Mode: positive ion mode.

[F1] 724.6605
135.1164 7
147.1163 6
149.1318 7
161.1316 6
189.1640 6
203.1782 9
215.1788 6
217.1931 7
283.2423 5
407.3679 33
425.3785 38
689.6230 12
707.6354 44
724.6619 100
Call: C48H86NO3+; most likely C48H82O3 as [M+NH4]+. No structure assigned. Confidence 0.82. Observed at 551 s.
Peak assignments: 135.1164 C10H15+; 147.1163 C11H15+; 149.1318 C11H17+; 161.1316 C12H17+; 189.1640 C14H21+; 203.1782 C15H23+; 215.1788 C16H23+; 283.2423 C21H31+; 407.3679 C30H47+; 425.3785 C30H49O+; 689.6230 C48H81O2+; 707.6354 C48H83O3+; 724.6619 C48H86NO3+ precursor

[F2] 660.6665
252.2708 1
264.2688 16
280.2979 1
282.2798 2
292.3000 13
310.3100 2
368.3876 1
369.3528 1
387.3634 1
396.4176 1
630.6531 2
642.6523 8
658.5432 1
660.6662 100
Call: The ion is C44H86NO2+. Confidence 1.00. Observed at 558 s.
Peak assignments: 264.2688 C18H34N+; 282.2798 C18H36NO+; 292.3000 C20H38N+; 310.3100 C20H40NO+; 368.3876 C24H50NO+; 396.4176 C26H54NO+; 630.6531 C43H84NO+; 642.6523 C44H84NO+; 660.6662 C44H86NO2+ precursor

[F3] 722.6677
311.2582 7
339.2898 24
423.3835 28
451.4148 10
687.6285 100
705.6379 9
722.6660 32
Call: Fragments are those of a diacylglycerol. Mass fits DG 42:2, C45H84O5, as [M+NH4]+. Observed at 559 s.
Peak assignments: 311.2582 C19H35O3+; 339.2898 C21H39O3+; 423.3835 C27H51O3+; 451.4148 C29H55O3+; 687.6285 C45H83O4+; 705.6379 C45H85O5+; 722.6660 C45H88NO5+ precursor

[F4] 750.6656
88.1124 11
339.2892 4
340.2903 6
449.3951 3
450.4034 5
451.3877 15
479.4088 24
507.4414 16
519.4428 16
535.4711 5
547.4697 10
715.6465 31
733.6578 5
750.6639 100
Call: Precursor ion composition C46H88NO6+; no structure assigned. Observed at 559 s.
Peak assignments: 88.1124 C5H14N+; 339.2892 C21H39O3+; 479.4088 C30H55O4+; 507.4414 C32H59O4+; 519.4428 C33H59O4+; 535.4711 C34H63O4+; 547.4697 C35H63O4+; 715.6465 C46H85NO4+•; 733.6578 C46H87NO5+•; 750.6639 C46H88NO6+ precursor

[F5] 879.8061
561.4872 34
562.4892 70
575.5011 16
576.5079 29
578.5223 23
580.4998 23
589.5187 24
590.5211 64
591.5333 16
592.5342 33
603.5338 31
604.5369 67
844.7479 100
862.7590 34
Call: No annotation. Observed at 562 s.

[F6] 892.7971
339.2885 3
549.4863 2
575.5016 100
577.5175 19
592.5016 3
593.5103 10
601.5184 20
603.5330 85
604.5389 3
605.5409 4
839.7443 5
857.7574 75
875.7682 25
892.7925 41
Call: C55H106NO7+; most likely C55H102O7 as [M+NH4]+. No structure assigned. Likely class: Glycerolipids. Confidence 0.99. Observed at 564 s.
Peak assignments: 575.5016 C37H67O4+; 577.5175 C37H69O4+; 593.5103 C37H69O5+; 603.5330 C39H71O4+; 839.7443 C55H99O5+; 857.7574 C55H101O6+; 875.7682 C55H103O7+; 892.7925 C55H106NO7+ precursor

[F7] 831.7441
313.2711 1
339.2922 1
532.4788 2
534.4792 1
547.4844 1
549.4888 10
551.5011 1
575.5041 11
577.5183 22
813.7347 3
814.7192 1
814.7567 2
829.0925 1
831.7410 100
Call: C53H99O6+; most likely C53H98O6 as [M+H]+. No structure assigned. Confidence 0.92. Observed at 567 s.
Peak assignments: 549.4888 C35H65O4+; 551.5011 C35H67O4+; 575.5041 C37H67O4+; 577.5183 C37H69O4+; 813.7347 C53H97O5+; 831.7410 C53H99O6+ precursor

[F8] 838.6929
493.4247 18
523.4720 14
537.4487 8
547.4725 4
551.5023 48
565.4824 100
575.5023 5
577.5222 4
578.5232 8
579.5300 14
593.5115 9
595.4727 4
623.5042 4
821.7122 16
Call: C53H92NO6+; most likely C53H88O6 as [M+NH4]+. No structure assigned. Confidence 0.98. Observed at 572 s.
Peak assignments: 493.4247 C31H57O4+; 523.4720 C33H63O4+; 537.4487 C33H61O5+; 547.4725 C35H63O4+; 551.5023 C35H67O4+; 565.4824 C35H65O5+; 575.5023 C37H67O4+; 593.5115 C37H69O5+

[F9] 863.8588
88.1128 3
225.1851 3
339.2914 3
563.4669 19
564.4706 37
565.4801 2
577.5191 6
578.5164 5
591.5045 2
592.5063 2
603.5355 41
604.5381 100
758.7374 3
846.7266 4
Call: No annotation. Observed at 574 s.

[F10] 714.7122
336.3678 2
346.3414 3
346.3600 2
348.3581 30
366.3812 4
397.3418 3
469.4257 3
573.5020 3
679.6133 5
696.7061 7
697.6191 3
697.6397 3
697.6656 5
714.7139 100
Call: No confident match or formula. Observed at 576 s.

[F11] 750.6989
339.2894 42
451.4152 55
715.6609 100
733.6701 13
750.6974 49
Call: Head-group and chain ions give diacylglycerol: DG 18:1_26:1, C47H88O5, [M+NH4]+. Observed at 576 s.
Peak assignments: 339.2894 C21H39O3+; 451.4152 C29H55O3+; 715.6609 C47H87O4+; 733.6701 C47H89O5+; 750.6974 C47H92NO5+ precursor

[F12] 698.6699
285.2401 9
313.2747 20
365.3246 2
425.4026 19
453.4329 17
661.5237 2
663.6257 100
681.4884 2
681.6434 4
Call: Best ion formula, uncertain: C43H88NO5+. Observed at 579 s.
Peak assignments: 313.2747 C19H37O3+; 453.4329 C29H57O3+; 663.6257 C43H83O4+

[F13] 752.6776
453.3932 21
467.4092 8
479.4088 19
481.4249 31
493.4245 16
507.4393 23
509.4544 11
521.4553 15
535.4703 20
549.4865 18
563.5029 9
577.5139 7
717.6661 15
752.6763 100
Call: The ion is C46H90NO6+. Confidence 1.00. Observed at 579 s.
Peak assignments: 453.3932 C28H53O4+; 467.4092 C29H55O4+; 479.4088 C30H55O4+; 481.4249 C30H57O4+; 493.4245 C31H57O4+; 507.4393 C32H59O4+; 509.4544 C32H61O4+; 521.4553 C33H61O4+; 535.4703 C34H63O4+; 549.4865 C35H65O4+; 563.5029 C36H67O4+; 717.6661 C46H87NO4+•; 752.6763 C46H90NO6+ precursor

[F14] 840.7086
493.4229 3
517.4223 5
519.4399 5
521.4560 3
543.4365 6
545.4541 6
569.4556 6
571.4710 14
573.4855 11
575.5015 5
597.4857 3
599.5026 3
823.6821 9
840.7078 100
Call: [M+NH4]+ of TG 50:6, C53H90O6 (rule-based lipid annotation). Observed at 580 s.
Peak assignments: 493.4229 C31H57O4+; 517.4223 C33H57O4+; 519.4399 C33H59O4+; 521.4560 C33H61O4+; 545.4541 C35H61O4+; 569.4556 C37H61O4+; 571.4710 C37H63O4+; 573.4855 C37H65O4+; 575.5015 C37H67O4+; 597.4857 C39H65O4+; 599.5026 C39H67O4+; 823.6821 C53H91O6+; 840.7078 C53H94NO6+ precursor

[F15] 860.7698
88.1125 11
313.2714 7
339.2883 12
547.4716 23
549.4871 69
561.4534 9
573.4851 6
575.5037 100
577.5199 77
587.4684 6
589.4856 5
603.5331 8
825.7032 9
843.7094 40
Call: The ion is C54H102NO6+. Confidence 0.95. Observed at 580 s.
Peak assignments: 339.2883 C21H39O3+; 547.4716 C35H63O4+; 549.4871 C35H65O4+; 561.4534 C35H61O5+; 573.4851 C37H65O4+; 575.5037 C37H67O4+; 577.5199 C37H69O4+; 589.4856 C37H65O5+; 603.5331 C39H71O4+

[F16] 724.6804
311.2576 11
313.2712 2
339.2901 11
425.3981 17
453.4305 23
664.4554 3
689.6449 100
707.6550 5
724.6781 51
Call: DG 42:1, C45H86O5, [M+NH4]+; diacylglycerol by its class-specific fragments. Observed at 581 s.
Peak assignments: 311.2576 C19H35O3+; 339.2901 C21H39O3+; 425.3981 C27H53O3+; 453.4305 C29H57O3+; 689.6449 C45H85O4+; 707.6550 C45H87O5+; 724.6781 C45H90NO5+ precursor

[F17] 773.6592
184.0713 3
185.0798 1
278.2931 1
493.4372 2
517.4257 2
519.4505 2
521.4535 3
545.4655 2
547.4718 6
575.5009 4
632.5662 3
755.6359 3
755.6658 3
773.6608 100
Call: Not annotated. Observed at 581 s.

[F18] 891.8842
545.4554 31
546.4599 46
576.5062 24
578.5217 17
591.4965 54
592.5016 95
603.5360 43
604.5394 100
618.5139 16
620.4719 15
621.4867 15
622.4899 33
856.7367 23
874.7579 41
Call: Not annotated. Observed at 582 s.

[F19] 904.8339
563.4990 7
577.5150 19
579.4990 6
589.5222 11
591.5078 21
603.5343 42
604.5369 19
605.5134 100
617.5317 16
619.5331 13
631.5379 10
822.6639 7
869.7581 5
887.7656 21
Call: C57H110NO6+; most likely C57H106O6 as [M+NH4]+. No structure assigned. Likely class: Glycerolipids. Confidence 0.94. Observed at 582 s.
Peak assignments: 579.4990 C36H67O5+; 589.5222 C38H69O4+; 603.5343 C39H71O4+; 605.5134 C38H69O5+; 619.5331 C39H71O5+

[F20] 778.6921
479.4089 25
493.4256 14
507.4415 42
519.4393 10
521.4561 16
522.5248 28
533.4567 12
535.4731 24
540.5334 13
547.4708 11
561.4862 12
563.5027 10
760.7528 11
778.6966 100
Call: The ion is C48H92NO6+. Likely class: Glycerolipids. Confidence 1.00. Observed at 584 s.
Peak assignments: 479.4089 C30H55O4+; 493.4256 C31H57O4+; 507.4415 C32H59O4+; 519.4393 C33H59O4+; 521.4561 C33H61O4+; 522.5248 C34H68NO2+; 533.4567 C34H61O4+; 535.4731 C34H63O4+; 540.5334 C34H70NO3+; 547.4708 C35H63O4+; 561.4862 C36H65O4+; 563.5027 C36H67O4+; 778.6966 C48H92NO6+ precursor

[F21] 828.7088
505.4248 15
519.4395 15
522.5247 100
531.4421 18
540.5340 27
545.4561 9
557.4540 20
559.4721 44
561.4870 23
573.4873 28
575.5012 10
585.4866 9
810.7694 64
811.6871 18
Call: The ion is C52H94NO6+. Confidence 0.98. Observed at 584 s.
Peak assignments: 505.4248 C32H57O4+; 519.4395 C33H59O4+; 522.5247 C34H68NO2+; 531.4421 C34H59O4+; 540.5340 C34H70NO3+; 545.4561 C35H61O4+; 557.4540 C36H61O4+; 559.4721 C36H63O4+; 561.4870 C36H65O4+; 573.4873 C37H65O4+; 575.5012 C37H67O4+; 585.4866 C38H65O4+

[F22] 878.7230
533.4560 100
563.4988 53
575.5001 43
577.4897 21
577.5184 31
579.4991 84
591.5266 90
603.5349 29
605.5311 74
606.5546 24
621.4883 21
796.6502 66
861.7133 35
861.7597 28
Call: Best ion formula, uncertain: C56H96NO6+. Observed at 585 s.
Peak assignments: 533.4560 C34H61O4+; 575.5001 C37H67O4+; 577.5184 C37H69O4+; 579.4991 C36H67O5+; 603.5349 C39H71O4+; 605.5311 C42H69O2+; 621.4883 C41H65O4+

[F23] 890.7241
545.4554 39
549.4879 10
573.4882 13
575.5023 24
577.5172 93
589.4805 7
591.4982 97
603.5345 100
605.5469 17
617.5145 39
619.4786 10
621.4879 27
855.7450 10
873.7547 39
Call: C57H96NO6+; most likely C57H92O6 as [M+NH4]+. No structure assigned. Confidence 0.92. Observed at 585 s.
Peak assignments: 545.4554 C35H61O4+; 549.4879 C35H65O4+; 573.4882 C37H65O4+; 575.5023 C37H67O4+; 577.5172 C37H69O4+; 589.4805 C37H65O5+; 591.4982 C37H67O5+; 603.5345 C39H71O4+; 605.5469 C39H73O4+; 617.5145 C39H69O5+; 619.4786 C37H65NO6+•; 621.4879 C41H65O4+

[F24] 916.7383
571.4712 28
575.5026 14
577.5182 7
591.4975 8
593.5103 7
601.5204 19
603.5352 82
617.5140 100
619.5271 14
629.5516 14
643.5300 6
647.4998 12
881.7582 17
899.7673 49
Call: Best ion formula, uncertain: C59H98NO6+. Observed at 586 s.
Peak assignments: 571.4712 C37H63O4+; 575.5026 C37H67O4+; 577.5182 C37H69O4+; 591.4975 C37H67O5+; 601.5204 C39H69O4+; 603.5352 C39H71O4+; 617.5140 C39H69O5+; 619.5271 C39H71O5+; 629.5516 C41H73O4+; 643.5300 C41H71O5+; 647.4998 C43H67O4+

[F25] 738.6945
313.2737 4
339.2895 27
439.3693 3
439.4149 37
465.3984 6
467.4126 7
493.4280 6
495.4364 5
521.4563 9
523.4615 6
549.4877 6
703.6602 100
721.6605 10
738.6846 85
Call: DG 18:1_25:0, C46H88O5, [M+NH4]+; diacylglycerol by its class-specific fragments. Observed at 586 s.
Peak assignments: 339.2895 C21H39O3+; 439.4149 C28H55O3+; 703.6602 C46H87O4+

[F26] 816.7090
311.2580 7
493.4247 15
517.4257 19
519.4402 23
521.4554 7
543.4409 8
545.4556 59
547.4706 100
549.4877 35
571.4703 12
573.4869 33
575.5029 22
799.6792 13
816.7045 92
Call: triacylglycerol; TG 48:4; C51H90O6; [M+NH4]+. Sum composition; the individual chains are not resolved. Observed at 590 s.
Peak assignments: 311.2580 C19H35O3+; 493.4247 C31H57O4+; 517.4257 C33H57O4+; 519.4402 C33H59O4+; 521.4554 C33H61O4+; 543.4409 C35H59O4+; 545.4556 C35H61O4+; 547.4706 C35H63O4+; 549.4877 C35H65O4+; 571.4703 C37H63O4+; 573.4869 C37H65O4+; 575.5029 C37H67O4+; 799.6792 C51H91O6+; 816.7045 C51H94NO6+ precursor

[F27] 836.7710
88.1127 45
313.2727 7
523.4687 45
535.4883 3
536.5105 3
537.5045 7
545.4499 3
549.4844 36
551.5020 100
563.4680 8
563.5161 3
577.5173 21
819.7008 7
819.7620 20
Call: The ion is C52H102NO6+. Confidence 0.93. Observed at 590 s.
Peak assignments: 313.2727 C19H37O3+; 523.4687 C33H63O4+; 549.4844 C35H65O4+; 551.5020 C35H67O4+; 577.5173 C37H69O4+

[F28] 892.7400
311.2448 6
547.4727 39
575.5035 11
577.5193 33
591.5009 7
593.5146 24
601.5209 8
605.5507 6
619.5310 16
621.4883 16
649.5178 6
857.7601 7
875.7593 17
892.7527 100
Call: [M+NH4]+ of TG 54:8, C57H94O6 (rule-based lipid annotation). Sum composition; the individual chains are not resolved. Observed at 592 s.
Peak assignments: 547.4727 C35H63O4+; 575.5035 C37H67O4+; 577.5193 C37H69O4+; 593.5146 C37H69O5+; 601.5209 C39H69O4+; 605.5507 C39H73O4+; 619.5310 C39H71O5+; 621.4883 C41H65O4+; 649.5178 C43H69O4+

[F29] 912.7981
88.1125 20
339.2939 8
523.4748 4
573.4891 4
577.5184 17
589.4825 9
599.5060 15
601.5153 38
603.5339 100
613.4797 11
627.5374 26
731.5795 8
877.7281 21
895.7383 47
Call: The ion is C58H106NO6+. Confidence 0.96. Observed at 593 s.
Peak assignments: 577.5184 C37H69O4+; 589.4825 C37H65O5+; 599.5060 C39H67O4+; 601.5153 C39H69O4+; 603.5339 C39H71O4+; 613.4797 C39H65O5+; 627.5374 C41H71O4+

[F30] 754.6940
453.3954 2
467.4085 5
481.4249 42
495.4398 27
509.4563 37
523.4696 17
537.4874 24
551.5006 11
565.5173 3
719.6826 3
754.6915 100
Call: triacylglycerol; TG 43:0; C46H88O6; [M+NH4]+. Observed at 595 s.
Peak assignments: 467.4085 C29H55O4+; 481.4249 C30H57O4+; 495.4398 C31H59O4+; 509.4563 C32H61O4+; 523.4696 C33H63O4+; 537.4874 C34H65O4+; 551.5006 C35H67O4+; 565.5173 C36H69O4+; 754.6915 C46H92NO6+ precursor

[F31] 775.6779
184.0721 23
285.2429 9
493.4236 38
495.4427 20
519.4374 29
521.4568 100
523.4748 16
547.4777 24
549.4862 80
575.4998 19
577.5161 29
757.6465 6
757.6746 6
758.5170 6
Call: C49H91O6+; most likely C49H90O6 as [M+H]+. No structure assigned. Likely class: Glycerolipids. Confidence 0.97. Observed at 595 s.
Peak assignments: 184.0721 C9H12O4+•; 285.2429 C17H33O3+; 493.4236 C31H57O4+; 495.4427 C31H59O4+; 519.4374 C33H59O4+; 521.4568 C33H61O4+; 523.4748 C33H63O4+; 549.4862 C35H65O4+; 575.4998 C37H67O4+; 577.5161 C37H69O4+; 757.6746 C49H89O5+

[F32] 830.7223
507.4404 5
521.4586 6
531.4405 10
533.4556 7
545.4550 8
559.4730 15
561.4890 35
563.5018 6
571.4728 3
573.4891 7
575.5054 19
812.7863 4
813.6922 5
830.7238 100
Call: Level 3: TG 49:4 | C52H92O6 | [M+NH4]+. Observed at 597 s.
Peak assignments: 507.4404 C32H59O4+; 521.4586 C33H61O4+; 531.4405 C34H59O4+; 533.4556 C34H61O4+; 545.4550 C35H61O4+; 559.4730 C36H63O4+; 561.4890 C36H65O4+; 563.5018 C36H67O4+; 571.4728 C37H63O4+; 573.4891 C37H65O4+; 575.5054 C37H67O4+; 813.6922 C52H93O6+; 830.7238 C52H96NO6+ precursor

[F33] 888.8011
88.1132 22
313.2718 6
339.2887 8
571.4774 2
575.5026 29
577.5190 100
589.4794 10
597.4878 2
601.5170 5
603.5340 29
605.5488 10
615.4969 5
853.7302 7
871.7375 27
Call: The ion is C56H106NO6+. Confidence 0.91. Observed at 598 s.
Peak assignments: 313.2718 C19H37O3+; 339.2887 C21H39O3+; 575.5026 C37H67O4+; 577.5190 C37H69O4+; 589.4794 C37H65O5+; 601.5170 C39H69O4+; 603.5340 C39H71O4+; 605.5488 C39H73O4+

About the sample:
Source: Homo sapiens
Genotype: empty vector
Medium: delipidated serum DMEM
Dose: 200 uM
Material: cells
Method: positive mode QTOF
Treatment: BSA-oleic acid
Time: 24 hours
Strain: HuH-7_Lok
Project: Metabolomics Workbench ST000680 - GNPS - Functional genomics study on Non Alcoholic fatty liver disease (NAFLD) - part III
Accession: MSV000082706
